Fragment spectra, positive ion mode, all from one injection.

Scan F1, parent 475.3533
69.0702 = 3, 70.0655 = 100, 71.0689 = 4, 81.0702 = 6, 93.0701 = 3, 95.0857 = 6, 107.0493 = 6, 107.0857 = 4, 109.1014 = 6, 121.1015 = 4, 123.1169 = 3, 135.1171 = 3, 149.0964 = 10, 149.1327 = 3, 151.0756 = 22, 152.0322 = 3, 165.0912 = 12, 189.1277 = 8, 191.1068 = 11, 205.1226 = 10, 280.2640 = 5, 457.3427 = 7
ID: Best ion formula, uncertain: C28H47N2O4+. Another ion of the same compound would help confirm this. (p = 0.61). tR 5.5 min.
Peaks:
  m/z 457.3427 C28H45N2O3+ (loss of H2O)
  m/z 280.2640 C18H34NO+
  m/z 205.1226 C13H17O2+
  m/z 191.1068 C12H15O2+
  m/z 189.1277 C13H17O+
  m/z 165.0912 C10H13O2+
  m/z 151.0756 C9H11O2+
  m/z 149.0964 C10H13O+
  m/z 109.1014 C8H13+
  m/z 107.0857 C8H11+
  m/z 107.0493 C7H7O+
  m/z 95.0857 C7H11+
  m/z 81.0702 C6H9+
  m/z 70.0655 C4H8N+

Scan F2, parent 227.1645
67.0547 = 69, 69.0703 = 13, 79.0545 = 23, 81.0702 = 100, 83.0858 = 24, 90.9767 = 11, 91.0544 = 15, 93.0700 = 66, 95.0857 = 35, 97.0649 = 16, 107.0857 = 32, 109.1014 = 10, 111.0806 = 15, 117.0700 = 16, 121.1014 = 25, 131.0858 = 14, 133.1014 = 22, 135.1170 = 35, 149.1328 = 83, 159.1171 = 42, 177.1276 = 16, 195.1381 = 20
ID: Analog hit: Dodecanedioic acid | O=C(O)CCCCCCCCCCC(=O)O | [M+H-H2O]+ | delta +14.0157 | +CH2. That gives C13H23O3+. The formula is firmer than the structure. tR 5.6 min.
Peaks:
  m/z 159.1171 C12H15+ (loss of CH8O3)
  m/z 149.1328 C11H17+ (loss of C2H6O3)
  m/z 131.0858 C10H11+ (loss of C3H12O3)
  m/z 117.0700 C9H9+
  m/z 111.0806 C7H11O+
  m/z 109.1014 C8H13+
  m/z 107.0857 C8H11+
  m/z 97.0649 C6H9O+
  m/z 95.0857 C7H11+
  m/z 93.0700 C7H9+
  m/z 91.0544 C7H7+
  m/z 83.0858 C6H11+
  m/z 81.0702 C6H9+
  m/z 79.0545 C6H7+
  m/z 69.0703 C5H9+
  m/z 67.0547 C5H7+

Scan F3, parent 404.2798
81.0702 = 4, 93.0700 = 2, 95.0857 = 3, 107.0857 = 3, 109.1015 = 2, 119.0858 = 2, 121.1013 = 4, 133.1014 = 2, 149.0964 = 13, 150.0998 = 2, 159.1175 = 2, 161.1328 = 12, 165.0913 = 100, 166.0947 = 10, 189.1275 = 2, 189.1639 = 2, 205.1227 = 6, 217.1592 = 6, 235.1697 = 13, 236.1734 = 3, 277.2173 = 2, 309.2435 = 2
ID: Composition C24H38NO4+; not identified further. (p = 0.99). tR 5.6 min.
Peaks:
  m/z 235.1697 C15H23O2+
  m/z 217.1592 C15H21O+
  m/z 205.1227 C13H17O2+
  m/z 165.0913 C10H13O2+
  m/z 161.1328 C12H17+
  m/z 149.0964 C10H13O+

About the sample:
Source: Mus musculus
Instrument: Q Exactive
Study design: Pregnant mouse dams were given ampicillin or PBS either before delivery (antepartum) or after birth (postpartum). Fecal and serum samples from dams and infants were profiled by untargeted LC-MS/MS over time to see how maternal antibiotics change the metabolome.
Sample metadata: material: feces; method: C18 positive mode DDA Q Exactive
Dataset: Maternal Infant Mouse Antibiotics
Repository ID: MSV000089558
